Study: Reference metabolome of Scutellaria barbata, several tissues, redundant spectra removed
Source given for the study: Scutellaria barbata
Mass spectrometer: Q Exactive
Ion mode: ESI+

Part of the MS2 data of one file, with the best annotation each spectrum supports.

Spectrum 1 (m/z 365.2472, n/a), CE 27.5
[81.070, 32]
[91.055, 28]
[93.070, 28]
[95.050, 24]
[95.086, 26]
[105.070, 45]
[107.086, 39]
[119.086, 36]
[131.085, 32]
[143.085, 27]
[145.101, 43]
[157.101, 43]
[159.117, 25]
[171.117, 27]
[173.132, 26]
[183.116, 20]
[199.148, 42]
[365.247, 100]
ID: Level 3: related to the [M+H-H2O]+ ion of 21,21-O-dihydroophiobolin G, CC(C)=CC=CC(C)C1CCC2(C)CC3C(C)=CC(=O)C3C(CO)=CCC12, with +O -H2 (+13.9793 Da). Ion formula C25H33O2+. Most simply CH2 oxidized to a carbonyl, position undetermined. The scaffold is a hypothesis.
Peak formulas, by exact mass: 81.070: C6H9+; 91.055: C7H7+; 93.070: C7H9+; 95.050: C6H7O+; 95.086: C7H11+; 105.070: C8H9+; 107.086: C8H11+; 119.086: C9H11+; 131.085: C10H11+; 143.085: C11H11+; 145.101: C11H13+; 157.101: C12H13+; 159.117: C12H15+; 171.117: C13H15+; 173.132: C13H17+; 183.116: C14H15+; 199.148: C15H19+; 365.247: precursor

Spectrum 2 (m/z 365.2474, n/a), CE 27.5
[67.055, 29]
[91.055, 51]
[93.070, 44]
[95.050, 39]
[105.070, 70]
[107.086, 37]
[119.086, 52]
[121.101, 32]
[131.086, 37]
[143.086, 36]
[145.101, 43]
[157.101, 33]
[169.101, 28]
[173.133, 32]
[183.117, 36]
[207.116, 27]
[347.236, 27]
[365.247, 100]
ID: Ion formula C25H33O2+; adduct and structure open.
Peak formulas, by exact mass: 67.055: C5H7+; 91.055: C7H7+; 93.070: C7H9+; 95.050: C6H7O+; 105.070: C8H9+; 107.086: C8H11+; 119.086: C9H11+; 121.101: C9H13+; 131.086: C10H11+; 143.086: C11H11+; 145.101: C11H13+; 157.101: C12H13+; 169.101: C13H13+; 173.133: C13H17+; 183.117: C14H15+; 207.116: C16H15+; 347.236: C25H31O+; 365.247: precursor

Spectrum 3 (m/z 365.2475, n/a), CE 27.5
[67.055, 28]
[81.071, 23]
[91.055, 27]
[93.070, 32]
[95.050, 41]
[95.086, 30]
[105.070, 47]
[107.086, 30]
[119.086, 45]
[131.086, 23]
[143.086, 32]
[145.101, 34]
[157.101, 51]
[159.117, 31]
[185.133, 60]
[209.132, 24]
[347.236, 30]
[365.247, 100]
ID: Ion formula C25H33O2+; adduct and structure open.
Peak formulas, by exact mass: 67.055: C5H7+; 81.071: C6H9+; 91.055: C7H7+; 93.070: C7H9+; 95.050: C6H7O+; 95.086: C7H11+; 105.070: C8H9+; 107.086: C8H11+; 119.086: C9H11+; 131.086: C10H11+; 143.086: C11H11+; 145.101: C11H13+; 157.101: C12H13+; 159.117: C12H15+; 185.133: C14H17+; 209.132: C16H17+; 347.236: C25H31O+; 365.247: precursor

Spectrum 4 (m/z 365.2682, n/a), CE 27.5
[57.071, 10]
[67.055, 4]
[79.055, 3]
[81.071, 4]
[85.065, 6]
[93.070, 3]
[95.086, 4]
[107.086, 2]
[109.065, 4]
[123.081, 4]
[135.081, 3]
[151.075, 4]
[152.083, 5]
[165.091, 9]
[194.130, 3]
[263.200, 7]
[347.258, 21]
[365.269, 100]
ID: Likely formula C22H36O4 ([M+H]+, ion C22H37O4+).
Peak formulas, by exact mass: 57.071: C4H9+; 67.055: C5H7+; 79.055: C6H7+; 81.071: C6H9+; 85.065: C5H9O+; 93.070: C7H9+; 95.086: C7H11+; 107.086: C8H11+; 109.065: C7H9O+; 123.081: C8H11O+; 135.081: C9H11O+; 151.075: C9H11O2+; 152.083: C9H12O2+•; 165.091: C10H13O2+; 194.130: C12H18O2+•; 263.200: C17H27O2+; 347.258: C22H35O3+; 365.269: precursor

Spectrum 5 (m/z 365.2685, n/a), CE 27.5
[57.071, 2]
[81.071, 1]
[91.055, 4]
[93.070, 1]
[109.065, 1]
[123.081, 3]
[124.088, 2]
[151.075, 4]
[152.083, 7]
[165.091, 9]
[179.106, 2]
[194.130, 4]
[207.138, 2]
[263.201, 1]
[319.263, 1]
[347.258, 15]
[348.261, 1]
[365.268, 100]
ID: Ion formula C22H37O4+; adduct and structure open.
Peak formulas, by exact mass: 57.071: C4H9+; 81.071: C6H9+; 91.055: C7H7+; 93.070: C7H9+; 109.065: C7H9O+; 123.081: C8H11O+; 151.075: C9H11O2+; 152.083: C9H12O2+•; 165.091: C10H13O2+; 194.130: C12H18O2+•; 207.138: C13H19O2+; 263.201: C17H27O2+; 319.263: C21H35O2+; 347.258: C22H35O3+; 365.268: precursor
